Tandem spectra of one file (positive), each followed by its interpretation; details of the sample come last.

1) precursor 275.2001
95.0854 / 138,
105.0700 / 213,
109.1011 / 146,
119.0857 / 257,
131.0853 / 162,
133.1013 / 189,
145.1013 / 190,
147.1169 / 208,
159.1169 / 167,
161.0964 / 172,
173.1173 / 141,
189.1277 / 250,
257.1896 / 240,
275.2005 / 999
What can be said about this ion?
Ion formula C18H27O2+; adduct and structure open. Elutes at 227 s.
Peaks: 95.0854: C7H11+ | 105.0700: C8H9+ | 109.1011: C8H13+ | 119.0857: C9H11+ | 131.0853: C10H11+ | 133.1013: C10H13+ | 145.1013: C11H13+ | 147.1169: C11H15+ | 159.1169: C12H15+ | 161.0964: C11H13O+ | 189.1277: C13H17O+ (loss of C5H10O) | 257.1896: C18H25O+ (loss of H2O) | 275.2005: precursor

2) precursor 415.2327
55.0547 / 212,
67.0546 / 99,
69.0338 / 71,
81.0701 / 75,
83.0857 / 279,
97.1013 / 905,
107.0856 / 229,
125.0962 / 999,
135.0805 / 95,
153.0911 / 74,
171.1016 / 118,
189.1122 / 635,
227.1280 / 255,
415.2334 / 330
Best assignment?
Ion formula C21H35O8+; adduct and structure open. Elutes at 238 s.
Peaks: 55.0547: C4H7+ | 67.0546: C5H7+ | 69.0338: C4H5O+ | 81.0701: C6H9+ | 83.0857: C6H11+ | 97.1013: C7H13+ | 107.0856: C8H11+ | 125.0962: C8H13O+ | 135.0805: C9H11O+ | 153.0911: C9H13O2+ | 171.1016: C9H15O3+ | 189.1122: C9H17O4+ | 227.1280: C12H19O4+ | 415.2334: precursor

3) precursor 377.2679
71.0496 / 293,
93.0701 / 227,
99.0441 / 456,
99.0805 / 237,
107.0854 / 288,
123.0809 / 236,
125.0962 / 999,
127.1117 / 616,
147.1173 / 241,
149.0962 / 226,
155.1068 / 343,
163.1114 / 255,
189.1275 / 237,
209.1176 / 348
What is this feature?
The ion is best explained as C23H37O4+. Elutes at 226 s.
Peaks: 71.0496: C4H7O+ | 93.0701: C7H9+ | 99.0441: C5H7O2+ | 99.0805: C6H11O+ | 107.0854: C8H11+ | 123.0809: C8H11O+ | 125.0962: C8H13O+ | 127.1117: C8H15O+ | 147.1173: C11H15+ | 149.0962: C10H13O+ | 155.1068: C9H15O2+ | 163.1114: C11H15O+ | 189.1275: C13H17O+ | 209.1176: C12H17O3+

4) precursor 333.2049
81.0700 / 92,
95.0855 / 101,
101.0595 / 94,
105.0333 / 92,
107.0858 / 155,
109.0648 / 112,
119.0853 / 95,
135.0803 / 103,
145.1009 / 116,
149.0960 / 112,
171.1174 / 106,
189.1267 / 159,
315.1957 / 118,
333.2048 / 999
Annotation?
Ion formula C20H29O4+; adduct and structure open. Elutes at 222 s.
Peaks: 81.0700: C6H9+ | 95.0855: C7H11+ | 101.0595: C5H9O2+ | 105.0333: C7H5O+ | 107.0858: C8H11+ | 109.0648: C7H9O+ | 119.0853: C9H11+ | 135.0803: C9H11O+ | 145.1009: C11H13+ | 149.0960: C10H13O+ | 171.1174: C13H15+ | 189.1267: C13H17O+ | 315.1957: C20H27O3+ (loss of H2O) | 333.2048: precursor

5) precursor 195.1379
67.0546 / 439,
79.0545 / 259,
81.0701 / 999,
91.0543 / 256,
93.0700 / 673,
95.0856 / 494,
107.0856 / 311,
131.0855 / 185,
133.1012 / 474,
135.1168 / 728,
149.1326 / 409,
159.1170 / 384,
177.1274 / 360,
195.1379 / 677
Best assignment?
Ion formula C12H19O2+; adduct and structure open. Elutes at 229 s.
Peaks: 67.0546: C5H7+ | 79.0545: C6H7+ | 81.0701: C6H9+ | 91.0543: C7H7+ | 93.0700: C7H9+ | 95.0856: C7H11+ | 107.0856: C8H11+ (loss of C4H8O2) | 131.0855: C10H11+ (loss of C2H8O2) | 133.1012: C10H13+ (loss of C2H6O2) | 135.1168: C10H15+ (loss of C2H4O2) | 149.1326: C11H17+ (loss of CH2O2) | 159.1170: C12H15+ (loss of 2 H2O) | 177.1274: C12H17O+ (loss of H2O) | 195.1379: precursor

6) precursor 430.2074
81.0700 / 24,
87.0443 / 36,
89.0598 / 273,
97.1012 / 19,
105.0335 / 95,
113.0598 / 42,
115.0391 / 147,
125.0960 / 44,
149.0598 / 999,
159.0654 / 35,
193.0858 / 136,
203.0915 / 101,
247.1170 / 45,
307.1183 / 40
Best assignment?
C20H32NO9+; most likely C20H28O9 as [M+NH4]+. No structure assigned. Likely class: Benzene and substituted derivatives. Elutes at 235 s.
Structure candidates for C20H28O9 [M+NH4]+, most likely first: 0.11 O=C(CCCC(=O)OCCOCCOC(=O)c1ccccc1)OCCOCCO (in silico) | 0.89 other
Peaks: 89.0598: C4H9O2+ | 105.0335: C7H5O+ | 113.0598: C6H9O2+ | 115.0391: C5H7O3+ | 125.0960: C8H13O+ | 149.0598: C9H9O2+ | 193.0858: C11H13O3+ | 203.0915: C9H15O5+ | 247.1170: C11H19O6+

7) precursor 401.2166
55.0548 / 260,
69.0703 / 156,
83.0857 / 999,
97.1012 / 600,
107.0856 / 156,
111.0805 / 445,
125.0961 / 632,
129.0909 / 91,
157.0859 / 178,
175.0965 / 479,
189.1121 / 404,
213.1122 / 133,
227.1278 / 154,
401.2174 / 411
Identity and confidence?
Best ion formula, uncertain: C20H33O8+. Elutes at 227 s.
Peaks: 55.0548: C4H7+ | 69.0703: C5H9+ | 83.0857: C6H11+ | 97.1012: C7H13+ | 107.0856: C8H11+ | 111.0805: C7H11O+ | 125.0961: C8H13O+ | 129.0909: C7H13O2+ | 157.0859: C8H13O3+ | 175.0965: C8H15O4+ | 189.1121: C9H17O4+ | 213.1122: C11H17O4+ | 227.1278: C12H19O4+ | 401.2174: precursor

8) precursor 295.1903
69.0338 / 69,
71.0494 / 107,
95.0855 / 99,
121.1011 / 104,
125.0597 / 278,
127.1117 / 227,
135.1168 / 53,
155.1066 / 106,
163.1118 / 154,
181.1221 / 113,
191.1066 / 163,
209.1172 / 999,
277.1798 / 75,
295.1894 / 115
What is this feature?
C17H27O4+; most likely C17H26O4 as [M+H]+. No structure assigned. Elutes at 208 s.
Peaks: 69.0338: C4H5O+ | 71.0494: C4H7O+ | 95.0855: C7H11+ | 121.1011: C9H13+ | 125.0597: C7H9O2+ | 127.1117: C8H15O+ | 135.1168: C10H15+ | 155.1066: C9H15O2+ | 163.1118: C11H15O+ | 181.1221: C11H17O2+ | 191.1066: C12H15O2+ | 209.1172: C12H17O3+ (loss of C5H10O) | 277.1798: C17H25O3+ (loss of H2O) | 295.1894: precursor

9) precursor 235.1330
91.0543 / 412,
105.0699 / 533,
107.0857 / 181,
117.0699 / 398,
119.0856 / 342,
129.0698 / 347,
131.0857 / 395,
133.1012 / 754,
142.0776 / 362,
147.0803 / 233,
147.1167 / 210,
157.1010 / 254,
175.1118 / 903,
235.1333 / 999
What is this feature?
Ion formula C14H19O3+; adduct and structure open. Elutes at 235 s.
Peaks: 91.0543: C7H7+ | 105.0699: C8H9+ | 107.0857: C8H11+ | 117.0699: C9H9+ | 119.0856: C9H11+ | 129.0698: C10H9+ | 131.0857: C10H11+ | 133.1012: C10H13+ | 142.0776: C11H10+• | 147.0803: C10H11O+ (loss of C4H8O2) | 147.1167: C11H15+ (loss of C3H4O3) | 157.1010: C12H13+ (loss of C2H6O3) | 175.1118: C12H15O+ (loss of C2H4O2) | 235.1333: precursor

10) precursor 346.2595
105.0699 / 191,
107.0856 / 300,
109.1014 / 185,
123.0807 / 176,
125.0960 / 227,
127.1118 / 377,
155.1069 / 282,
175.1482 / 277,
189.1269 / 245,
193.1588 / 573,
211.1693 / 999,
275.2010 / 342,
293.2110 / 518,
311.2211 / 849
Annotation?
C18H36NO5+; most likely C18H32O5 as [M+NH4]+. No structure assigned. Elutes at 210 s.
Peaks: 105.0699: C8H9+ | 107.0856: C8H11+ | 109.1014: C8H13+ | 123.0807: C8H11O+ | 125.0960: C8H13O+ | 127.1118: C8H15O+ | 155.1069: C9H15O2+ | 175.1482: C13H19+ | 189.1269: C13H17O+ | 211.1693: C13H23O2+ | 275.2010: C18H27O2+ (loss of H9NO3) | 293.2110: C18H29O3+ (loss of 2 H2O + NH3) | 311.2211: C18H31O4+ (loss of H2O + NH3)

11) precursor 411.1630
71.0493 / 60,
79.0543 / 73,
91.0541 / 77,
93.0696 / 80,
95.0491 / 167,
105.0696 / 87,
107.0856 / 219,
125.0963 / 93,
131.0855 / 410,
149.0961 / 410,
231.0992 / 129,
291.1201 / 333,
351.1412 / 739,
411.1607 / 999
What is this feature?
C18H28NaO9+; most likely C18H28O9 as [M+Na]+. No structure assigned. Elutes at 216 s.
Peaks: 71.0493: C4H7O+ | 79.0543: C6H7+ | 91.0541: C7H7+ | 93.0696: C7H9+ | 95.0491: C6H7O+ | 105.0696: C8H9+ | 107.0856: C8H11+ | 125.0963: C8H13O+ | 131.0855: C10H11+ | 149.0961: C10H13O+ | 231.0992: C12H16NaO3+ | 291.1201: C14H20NaO5+ | 351.1412: C16H24NaO7+ (loss of C2H4O2) | 411.1607: precursor

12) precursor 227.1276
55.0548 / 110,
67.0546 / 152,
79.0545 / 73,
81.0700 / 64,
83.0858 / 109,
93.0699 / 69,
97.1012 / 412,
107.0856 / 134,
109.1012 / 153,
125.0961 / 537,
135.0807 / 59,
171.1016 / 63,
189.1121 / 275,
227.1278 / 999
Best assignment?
Ion formula C12H19O4+; adduct and structure open. Elutes at 228 s.
Peaks: 55.0548: C4H7+ | 67.0546: C5H7+ | 79.0545: C6H7+ | 81.0700: C6H9+ | 83.0858: C6H11+ | 93.0699: C7H9+ | 97.1012: C7H13+ | 107.0856: C8H11+ | 109.1012: C8H13+ | 125.0961: C8H13O+ | 135.0807: C9H11O+ (loss of C3H8O3) | 171.1016: C9H15O3+ (loss of C3H4O) | 189.1121: C9H17O4+ (loss of C3H2) | 227.1278: precursor

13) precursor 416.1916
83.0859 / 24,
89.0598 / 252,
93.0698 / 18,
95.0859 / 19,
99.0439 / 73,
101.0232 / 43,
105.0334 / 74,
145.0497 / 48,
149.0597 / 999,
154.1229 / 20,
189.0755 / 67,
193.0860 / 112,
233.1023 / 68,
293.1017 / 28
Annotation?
C19H30NO9+; most likely C19H26O9 as [M+NH4]+. No structure assigned. Likely class: Benzene and substituted derivatives. Elutes at 222 s.
Structure candidates for C19H26O9 [M+NH4]+, most likely first: 0.21 O=C(CCC(=O)OCCOCCOC(=O)c1ccccc1)OCCOCCO (in silico) | 0.79 other
Peaks: 89.0598: C4H9O2+ | 99.0439: C5H7O2+ | 101.0232: C4H5O3+ | 105.0334: C7H5O+ | 145.0497: C6H9O4+ | 149.0597: C9H9O2+ | 189.0755: C8H13O5+ | 193.0860: C11H13O3+ | 233.1023: C10H17O6+

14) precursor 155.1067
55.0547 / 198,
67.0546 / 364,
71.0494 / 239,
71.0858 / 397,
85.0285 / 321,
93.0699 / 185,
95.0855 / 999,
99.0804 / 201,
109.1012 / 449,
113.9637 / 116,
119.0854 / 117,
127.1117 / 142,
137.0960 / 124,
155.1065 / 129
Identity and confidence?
Ion formula C9H15O2+; adduct and structure open. Elutes at 209 s.
Peaks: 55.0547: C4H7+ | 67.0546: C5H7+ (loss of C4H8O2) | 71.0494: C4H7O+ (loss of C5H8O) | 71.0858: C5H11+ (loss of C4H4O2) | 85.0285: C4H5O2+ (loss of C5H10) | 93.0699: C7H9+ (loss of C2H6O2) | 95.0855: C7H11+ (loss of C2H4O2) | 99.0804: C6H11O+ (loss of C3H4O) | 109.1012: C8H13+ (loss of CH2O2) | 119.0854: C9H11+ (loss of 2 H2O) | 127.1117: C8H15O+ (loss of CO) | 137.0960: C9H13O+ (loss of H2O) | 155.1065: precursor

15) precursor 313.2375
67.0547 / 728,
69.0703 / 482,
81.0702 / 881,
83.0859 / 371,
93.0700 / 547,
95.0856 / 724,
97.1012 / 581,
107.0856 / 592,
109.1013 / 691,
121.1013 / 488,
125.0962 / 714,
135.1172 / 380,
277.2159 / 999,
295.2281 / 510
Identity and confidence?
Ion formula C18H33O4+; adduct and structure open. Elutes at 230 s.
Peaks: 67.0547: C5H7+ | 69.0703: C5H9+ | 81.0702: C6H9+ | 83.0859: C6H11+ | 93.0700: C7H9+ | 95.0856: C7H11+ | 97.1012: C7H13+ | 107.0856: C8H11+ | 109.1013: C8H13+ | 121.1013: C9H13+ | 125.0962: C8H13O+ | 135.1172: C10H15+ | 277.2159: C18H29O2+ (loss of 2 H2O)

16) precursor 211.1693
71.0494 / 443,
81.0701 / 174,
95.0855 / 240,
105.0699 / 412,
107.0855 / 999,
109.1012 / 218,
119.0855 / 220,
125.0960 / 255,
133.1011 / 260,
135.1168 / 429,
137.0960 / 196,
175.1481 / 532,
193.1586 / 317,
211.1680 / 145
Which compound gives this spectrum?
Ion formula C13H23O2+; adduct and structure open. Elutes at 211 s.
Peaks: 71.0494: C4H7O+ | 81.0701: C6H9+ | 95.0855: C7H11+ | 105.0699: C8H9+ | 107.0855: C8H11+ | 109.1012: C8H13+ | 125.0960: C8H13O+ (loss of C5H10O) | 133.1011: C10H13+ (loss of C3H10O2) | 135.1168: C10H15+ (loss of C3H8O2) | 137.0960: C9H13O+ (loss of C4H10O) | 175.1481: C13H19+ (loss of 2 H2O) | 193.1586: C13H21O+ (loss of H2O) | 211.1680: precursor

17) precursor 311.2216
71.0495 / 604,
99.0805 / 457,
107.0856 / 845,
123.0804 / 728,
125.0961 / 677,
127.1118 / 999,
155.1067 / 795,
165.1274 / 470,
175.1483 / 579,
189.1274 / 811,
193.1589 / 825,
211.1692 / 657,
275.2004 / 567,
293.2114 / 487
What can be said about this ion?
Ion formula C18H31O4+; adduct and structure open. Elutes at 206 s.
Peaks: 71.0495: C4H7O+ | 99.0805: C6H11O+ | 107.0856: C8H11+ | 123.0804: C8H11O+ | 125.0961: C8H13O+ | 127.1118: C8H15O+ | 155.1067: C9H15O2+ | 165.1274: C11H17O+ | 175.1483: C13H19+ | 193.1589: C13H21O+ | 211.1692: C13H23O2+ | 275.2004: C18H27O2+ (loss of 2 H2O) | 293.2114: C18H29O3+ (loss of H2O)

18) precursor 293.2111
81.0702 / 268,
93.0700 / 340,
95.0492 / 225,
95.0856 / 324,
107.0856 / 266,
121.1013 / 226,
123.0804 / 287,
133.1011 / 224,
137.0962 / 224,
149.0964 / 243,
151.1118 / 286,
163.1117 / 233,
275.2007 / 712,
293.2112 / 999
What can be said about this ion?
Ion formula C18H29O3+; adduct and structure open. Likely class: Fatty Acyls. Elutes at 236 s.
Peaks: 81.0702: C6H9+ | 93.0700: C7H9+ | 95.0492: C6H7O+ | 95.0856: C7H11+ | 107.0856: C8H11+ | 121.1013: C9H13+ | 123.0804: C8H11O+ | 133.1011: C10H13+ | 137.0962: C9H13O+ | 149.0964: C10H13O+ | 151.1118: C10H15O+ | 163.1117: C11H15O+ | 275.2007: C18H27O2+ (loss of H2O) | 293.2112: precursor

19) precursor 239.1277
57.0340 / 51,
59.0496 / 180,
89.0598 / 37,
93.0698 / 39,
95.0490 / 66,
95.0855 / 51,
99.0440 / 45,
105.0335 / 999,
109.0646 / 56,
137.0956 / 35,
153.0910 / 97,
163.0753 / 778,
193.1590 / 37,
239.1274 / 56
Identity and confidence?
C13H19O4+; most likely C13H18O4 as [M+H]+. No structure assigned. Likely class: Benzene and substituted derivatives. Elutes at 222 s.
Structure candidates for C13H18O4 [M+H]+, most likely first: 0.10 1-(2-hydroxypropoxy)propan-2-yl benzoate, CC(O)COCC(C)OC(=O)c1ccccc1 | 0.90 other
Peaks: 57.0340: C3H5O+ | 59.0496: C3H7O+ | 95.0490: C6H7O+ | 95.0855: C7H11+ | 99.0440: C5H7O2+ | 105.0335: C7H5O+ | 109.0646: C7H9O+ | 153.0910: C9H13O2+ (loss of C4H6O2) | 163.0753: C10H11O2+ (loss of C3H8O2) | 239.1274: precursor

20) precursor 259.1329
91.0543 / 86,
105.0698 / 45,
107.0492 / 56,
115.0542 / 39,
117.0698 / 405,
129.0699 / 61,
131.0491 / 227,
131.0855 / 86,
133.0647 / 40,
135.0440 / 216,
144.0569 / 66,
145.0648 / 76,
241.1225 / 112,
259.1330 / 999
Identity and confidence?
Ion formula C16H19O3+; adduct and structure open. Elutes at 217 s.
Peaks: 91.0543: C7H7+ | 105.0698: C8H9+ | 107.0492: C7H7O+ | 115.0542: C9H7+ | 117.0698: C9H9+ | 129.0699: C10H9+ | 131.0491: C9H7O+ | 131.0855: C10H11+ | 133.0647: C9H9O+ | 135.0440: C8H7O2+ | 144.0569: C10H8O+• | 145.0648: C10H9O+ | 241.1225: C16H17O2+ (loss of H2O) | 259.1330: precursor

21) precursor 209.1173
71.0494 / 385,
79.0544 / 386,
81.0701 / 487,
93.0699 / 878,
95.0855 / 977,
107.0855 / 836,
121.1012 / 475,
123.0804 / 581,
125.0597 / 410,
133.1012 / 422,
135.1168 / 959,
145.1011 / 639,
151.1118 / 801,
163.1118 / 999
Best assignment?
Ion formula C12H17O3+; adduct and structure open. Elutes at 207 s.
Peaks: 71.0494: C4H7O+ | 79.0544: C6H7+ | 81.0701: C6H9+ | 93.0699: C7H9+ | 95.0855: C7H11+ | 107.0855: C8H11+ | 121.1012: C9H13+ (loss of C3H4O3) | 123.0804: C8H11O+ (loss of C4H6O2) | 125.0597: C7H9O2+ (loss of C5H8O) | 133.1012: C10H13+ (loss of C2H4O3) | 135.1168: C10H15+ (loss of C2H2O3) | 145.1011: C11H13+ (loss of CH2O2 + H2O) | 151.1118: C10H15O+ (loss of C2H2O2) | 163.1118: C11H15O+ (loss of CH2O2)

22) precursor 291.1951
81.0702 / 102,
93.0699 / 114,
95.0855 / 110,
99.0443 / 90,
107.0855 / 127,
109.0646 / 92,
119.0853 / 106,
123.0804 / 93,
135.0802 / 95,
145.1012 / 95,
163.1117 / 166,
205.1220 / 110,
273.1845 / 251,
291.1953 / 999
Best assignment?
Ion formula C18H27O3+; adduct and structure open. Elutes at 220 s.
Structure candidates for C18H26O3 [M+H]+, most likely first: 0.07 12-[(1Z,3Z)-hexa-1,3-dienoxy]dodeca-6,9,11-trienoic acid, CCC=CC=COC=CC=CCC=CCCCCC(=O)O | 0.05 Ecklonialactone A, CCC1OC(=O)CCCCC=CCC=CC2C1CC1OC12 | 0.88 other
Peaks: 81.0702: C6H9+ | 93.0699: C7H9+ | 95.0855: C7H11+ | 99.0443: C5H7O2+ | 107.0855: C8H11+ | 109.0646: C7H9O+ | 119.0853: C9H11+ | 123.0804: C8H11O+ | 135.0802: C9H11O+ | 145.1012: C11H13+ | 163.1117: C11H15O+ | 205.1220: C13H17O2+ (loss of C5H10O) | 273.1845: C18H25O2+ (loss of H2O) | 291.1953: precursor

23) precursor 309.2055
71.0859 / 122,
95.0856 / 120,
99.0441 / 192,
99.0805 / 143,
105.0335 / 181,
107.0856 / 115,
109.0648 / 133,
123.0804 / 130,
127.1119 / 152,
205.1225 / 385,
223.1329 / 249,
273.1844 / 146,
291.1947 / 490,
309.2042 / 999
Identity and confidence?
No confident match or formula. Elutes at 227 s.

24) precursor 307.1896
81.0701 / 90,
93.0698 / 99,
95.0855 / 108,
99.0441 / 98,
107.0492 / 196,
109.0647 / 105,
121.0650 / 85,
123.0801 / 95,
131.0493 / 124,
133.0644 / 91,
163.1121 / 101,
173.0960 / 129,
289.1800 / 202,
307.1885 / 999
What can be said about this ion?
Unassigned. Elutes at 207 s.

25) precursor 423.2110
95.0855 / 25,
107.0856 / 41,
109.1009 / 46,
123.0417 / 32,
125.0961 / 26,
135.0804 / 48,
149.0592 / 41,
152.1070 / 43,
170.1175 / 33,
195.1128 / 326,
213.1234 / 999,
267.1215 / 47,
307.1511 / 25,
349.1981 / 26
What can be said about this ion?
No confident match or formula. Elutes at 208 s.

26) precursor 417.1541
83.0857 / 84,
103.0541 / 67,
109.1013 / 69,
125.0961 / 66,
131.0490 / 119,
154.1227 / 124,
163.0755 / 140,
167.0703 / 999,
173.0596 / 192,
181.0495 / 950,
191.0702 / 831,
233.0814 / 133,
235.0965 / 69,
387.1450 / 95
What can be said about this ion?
Ion formula C22H25O8+; adduct and structure open. Likely class: Furanoid lignans. Elutes at 213 s.
Peaks: 83.0857: C6H11+ | 103.0541: C8H7+ | 109.1013: C8H13+ | 125.0961: C8H13O+ | 131.0490: C9H7O+ | 163.0755: C10H11O2+ | 167.0703: C9H11O3+ | 173.0596: C11H9O2+ | 181.0495: C9H9O4+ | 191.0702: C11H11O3+ | 233.0814: C13H13O4+ | 235.0965: C13H15O4+ | 387.1450: C21H23O7+ (loss of CH2O)

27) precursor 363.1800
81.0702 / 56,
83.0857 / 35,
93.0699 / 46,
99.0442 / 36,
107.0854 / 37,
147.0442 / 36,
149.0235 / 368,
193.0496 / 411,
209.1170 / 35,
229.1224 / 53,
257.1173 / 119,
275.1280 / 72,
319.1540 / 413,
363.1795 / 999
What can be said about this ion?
Ion formula C20H27O6+; adduct and structure open. Elutes at 237 s.
Peaks: 81.0702: C6H9+ | 83.0857: C6H11+ | 93.0699: C7H9+ | 99.0442: C5H7O2+ | 107.0854: C8H11+ | 147.0442: C9H7O2+ | 149.0235: C8H5O3+ | 193.0496: C10H9O4+ | 209.1170: C12H17O3+ | 229.1224: C15H17O2+ | 257.1173: C16H17O3+ | 275.1280: C16H19O4+ (loss of C4H8O2) | 319.1540: C18H23O5+ (loss of C2H4O) | 363.1795: precursor

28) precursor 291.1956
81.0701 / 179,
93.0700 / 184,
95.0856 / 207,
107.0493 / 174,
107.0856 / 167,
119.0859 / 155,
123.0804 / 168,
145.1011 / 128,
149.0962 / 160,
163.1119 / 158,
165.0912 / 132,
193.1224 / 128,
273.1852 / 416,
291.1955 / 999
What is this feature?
Ion formula C18H27O3+; adduct and structure open. Elutes at 240 s.
Peaks: 81.0701: C6H9+ | 93.0700: C7H9+ | 95.0856: C7H11+ | 107.0493: C7H7O+ | 107.0856: C8H11+ | 119.0859: C9H11+ | 123.0804: C8H11O+ | 145.1011: C11H13+ | 149.0962: C10H13O+ | 163.1119: C11H15O+ | 165.0912: C10H13O2+ | 193.1224: C12H17O2+ (loss of C6H10O) | 273.1852: C18H25O2+ (loss of H2O) | 291.1955: precursor

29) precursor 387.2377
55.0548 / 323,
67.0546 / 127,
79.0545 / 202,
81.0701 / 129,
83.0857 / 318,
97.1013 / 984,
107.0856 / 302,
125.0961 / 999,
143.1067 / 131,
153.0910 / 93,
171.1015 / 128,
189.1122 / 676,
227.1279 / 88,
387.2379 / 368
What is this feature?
Ion formula C20H35O7+; adduct and structure open. Elutes at 229 s.
Peaks: 55.0548: C4H7+ | 67.0546: C5H7+ | 79.0545: C6H7+ | 81.0701: C6H9+ | 83.0857: C6H11+ | 97.1013: C7H13+ | 107.0856: C8H11+ | 125.0961: C8H13O+ | 143.1067: C8H15O2+ | 153.0910: C9H13O2+ | 171.1015: C9H15O3+ | 189.1122: C9H17O4+ | 227.1279: C12H19O4+ | 387.2379: precursor

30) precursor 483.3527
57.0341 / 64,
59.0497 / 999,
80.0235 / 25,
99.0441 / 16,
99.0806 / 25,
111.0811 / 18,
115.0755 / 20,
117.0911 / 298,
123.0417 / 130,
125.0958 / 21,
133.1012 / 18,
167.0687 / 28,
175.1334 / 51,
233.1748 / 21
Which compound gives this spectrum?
C24H50O9, [M+H]+: PPG (8) or an isomer (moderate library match). CC(O)COC(C)COC(C)COC(C)COC(C)COC(C)COC(C)COC(C)CO. Belongs to Organic oxygen compounds / Organooxygen compounds. Elutes at 240 s.
Peaks: 57.0341: C3H5O+ | 59.0497: C3H7O+ | 99.0806: C6H11O+ | 115.0755: C6H11O2+ | 117.0911: C6H13O2+ | 175.1334: C9H19O3+ | 233.1748: C12H25O4+

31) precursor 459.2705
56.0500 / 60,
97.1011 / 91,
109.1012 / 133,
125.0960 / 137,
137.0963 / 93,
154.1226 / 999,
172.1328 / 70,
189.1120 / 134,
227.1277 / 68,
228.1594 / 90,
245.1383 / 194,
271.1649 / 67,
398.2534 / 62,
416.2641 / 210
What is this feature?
C22H39N2O8+; most likely C22H38N2O8 as [M+H]+. No structure assigned. Elutes at 213 s.
Peaks: 56.0500: C3H6N+ | 97.1011: C7H13+ | 109.1012: C8H13+ | 125.0960: C8H13O+ | 137.0963: C9H13O+ | 154.1226: C9H16NO+ | 172.1328: C9H18NO2+ | 189.1120: C9H17O4+ | 227.1277: C12H19O4+ | 228.1594: C12H22NO3+ | 245.1383: C12H21O5+ | 271.1649: C13H23N2O4+ | 398.2534: C21H36NO6+ (loss of CH3NO2) | 416.2641: C21H38NO7+ (loss of HNCO)

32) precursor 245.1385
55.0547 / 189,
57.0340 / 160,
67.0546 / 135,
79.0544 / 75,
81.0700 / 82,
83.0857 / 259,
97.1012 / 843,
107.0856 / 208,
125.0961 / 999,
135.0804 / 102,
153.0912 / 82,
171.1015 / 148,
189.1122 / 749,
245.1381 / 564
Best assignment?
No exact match. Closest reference: Diethyl 2-methyl-3-oxosuccinate, CCOC(=O)C(=O)C(C)C(=O)OCC ([M+H]+ 203.0914), shifted by +42.0470 (+C3H6). So [M+H]+ of C12H20O5. Treat the relationship as a lead only. Elutes at 236 s.
Peaks: 55.0547: C4H7+ | 57.0340: C3H5O+ | 67.0546: C5H7+ | 79.0544: C6H7+ | 81.0700: C6H9+ | 83.0857: C6H11+ | 97.1012: C7H13+ | 107.0856: C8H11+ | 125.0961: C8H13O+ | 135.0804: C9H11O+ | 153.0912: C9H13O2+ (loss of C3H8O3) | 171.1015: C9H15O3+ (loss of C3H6O2) | 189.1122: C9H17O4+ (loss of C3H4O) | 245.1381: precursor

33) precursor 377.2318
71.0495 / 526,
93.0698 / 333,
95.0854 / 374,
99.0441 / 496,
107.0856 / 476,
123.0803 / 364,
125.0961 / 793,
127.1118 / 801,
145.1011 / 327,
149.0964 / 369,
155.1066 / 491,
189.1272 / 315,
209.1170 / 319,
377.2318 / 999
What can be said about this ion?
Best ion formula, uncertain: C22H33O5+. Elutes at 223 s.
Peaks: 71.0495: C4H7O+ | 93.0698: C7H9+ | 95.0854: C7H11+ | 99.0441: C5H7O2+ | 107.0856: C8H11+ | 123.0803: C8H11O+ | 125.0961: C8H13O+ | 127.1118: C8H15O+ | 145.1011: C11H13+ | 149.0964: C10H13O+ | 155.1066: C9H15O2+ | 189.1272: C13H17O+ | 209.1170: C12H17O3+ | 377.2318: precursor

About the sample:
Species: Homo sapiens
Acquired on: Q Exactive
Run details: material: skin swab; clinical group: Staphylococcus aureus device infection; extract: ethanol-water (1:1); time: day 7; treatment: bacteriophage therapy with antibiotics; method: C18 reverse phase, positive ESI, Q Exactive
Dataset: Bacteriophage
Repository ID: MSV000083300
